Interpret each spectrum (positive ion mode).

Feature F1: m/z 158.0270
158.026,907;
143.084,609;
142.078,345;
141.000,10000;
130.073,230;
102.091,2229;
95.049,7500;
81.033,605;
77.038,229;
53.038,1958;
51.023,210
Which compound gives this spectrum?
Level 3: C6H7NO2S | [M+H]+ | Benzenesulfonamide or isomer | N=S(=O)(O)c1ccccc1. It comes off at 13.0 min.
Assigned peaks: m/z 51.023 C4H3+ | m/z 53.038 C4H5+ | m/z 77.038 C6H5+ (H3NO2S lost) | m/z 81.033 C5H5O+ (CH3NOS lost) | m/z 95.049 C6H7O+ (HNOS lost) | m/z 141.000 C6H5O2S+ (NH3 lost) | m/z 158.026 precursor

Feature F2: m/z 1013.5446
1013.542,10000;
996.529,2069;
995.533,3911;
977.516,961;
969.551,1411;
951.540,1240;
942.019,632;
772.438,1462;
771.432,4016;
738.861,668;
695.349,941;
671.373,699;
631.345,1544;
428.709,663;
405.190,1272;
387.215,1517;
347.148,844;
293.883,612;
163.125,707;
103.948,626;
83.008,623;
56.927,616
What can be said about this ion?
Unknown. It comes off at 18.1 min.

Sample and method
Source given for the study: environmental samples
Acquired on: Q Exactive
Preparation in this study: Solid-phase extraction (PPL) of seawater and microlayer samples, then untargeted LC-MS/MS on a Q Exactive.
Setting: seaspray mesocosm
Material: dissolved organic matter
Extract: solid-phase extraction (PPL)
Study: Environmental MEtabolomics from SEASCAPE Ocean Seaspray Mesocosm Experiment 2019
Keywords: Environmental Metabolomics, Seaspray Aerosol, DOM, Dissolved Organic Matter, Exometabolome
